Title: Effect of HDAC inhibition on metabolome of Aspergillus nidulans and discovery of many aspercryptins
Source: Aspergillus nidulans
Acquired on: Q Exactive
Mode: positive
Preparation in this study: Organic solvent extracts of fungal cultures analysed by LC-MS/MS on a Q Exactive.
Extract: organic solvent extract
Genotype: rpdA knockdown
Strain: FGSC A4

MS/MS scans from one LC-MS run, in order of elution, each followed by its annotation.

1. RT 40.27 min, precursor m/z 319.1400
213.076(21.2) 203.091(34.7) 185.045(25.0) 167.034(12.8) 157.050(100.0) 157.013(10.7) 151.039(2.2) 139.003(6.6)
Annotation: Putatively Acetyltriethyl citrate (C14H22O8, [M+H]+): C(C)OC(=O)CC(CC(=O)OCC)(OC(C)=O)C(=O)OCC. Compound class: Carboxylic acids and derivatives.
Peak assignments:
157.013: C6H5O5+
157.050: C7H9O4+
167.034: C8H7O4+
185.045: C8H9O5+
203.091: C9H15O5+
213.076: C10H13O5+

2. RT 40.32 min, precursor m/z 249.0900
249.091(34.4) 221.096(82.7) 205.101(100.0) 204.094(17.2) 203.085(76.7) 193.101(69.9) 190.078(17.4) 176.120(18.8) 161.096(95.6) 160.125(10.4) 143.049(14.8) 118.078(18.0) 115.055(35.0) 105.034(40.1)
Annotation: Ion formula C17H13O2+; adduct and structure open. Confidence 0.99.
Peak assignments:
105.034: C7H5O+
115.055: C9H7+
143.049: C10H7O+
190.078: C15H10+•
193.101: C15H13+ loss of C2O2
203.085: C16H11+ loss of CH2O2
204.094: C16H12+•
205.101: C16H13+ loss of CO2
221.096: C16H13O+ loss of CO
249.091: precursor

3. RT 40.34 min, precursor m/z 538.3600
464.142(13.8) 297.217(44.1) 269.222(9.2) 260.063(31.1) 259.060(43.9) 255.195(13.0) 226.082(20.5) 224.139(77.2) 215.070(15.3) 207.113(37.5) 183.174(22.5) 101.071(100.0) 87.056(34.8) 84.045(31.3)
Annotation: Ion formula C27H48N5O6+; adduct and structure open. This ion alone may not settle the call. Confidence 0.91.
Peak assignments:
84.045: C4H6NO+
87.056: C3H7N2O+
101.071: C4H9N2O+
183.174: C12H23O+
207.113: C11H15N2O2+
215.070: C13H11O3+
224.139: C11H18N3O2+
226.082: C9H12N3O4+
255.195: C15H27O3+
259.060: C14H11O5+
260.063: C7H10N5O6+

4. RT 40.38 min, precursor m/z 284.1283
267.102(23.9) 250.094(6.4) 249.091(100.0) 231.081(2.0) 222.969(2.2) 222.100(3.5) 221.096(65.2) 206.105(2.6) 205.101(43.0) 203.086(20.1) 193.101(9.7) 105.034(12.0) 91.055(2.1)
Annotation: Ion formula C17H18NO3+; adduct and structure open. Confidence 1.00.
Peak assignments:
105.034: C7H5O+
193.101: C15H13+ loss of C2H5NO3
203.086: C16H11+ loss of CH7NO3
205.101: C16H13+ loss of CH5NO3
221.096: C16H13O+ loss of CH5NO2
249.091: C17H13O2+ loss of H2O + NH3
267.102: C17H15O3+ loss of NH3

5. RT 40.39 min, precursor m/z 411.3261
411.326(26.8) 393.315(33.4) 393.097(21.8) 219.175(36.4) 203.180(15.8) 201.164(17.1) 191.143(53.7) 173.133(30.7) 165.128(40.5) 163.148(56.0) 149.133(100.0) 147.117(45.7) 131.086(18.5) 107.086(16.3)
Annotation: Ion formula C28H43O2+; adduct and structure open. Confidence 1.00.
Peak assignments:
107.086: C8H11+
131.086: C10H11+
147.117: C11H15+
149.133: C11H17+
163.148: C12H19+
165.128: C11H17O+
173.133: C13H17+
191.143: C13H19O+
201.164: C15H21+
203.180: C15H23+
219.175: C15H23O+
393.315: C28H41O+ loss of H2O
411.326: precursor
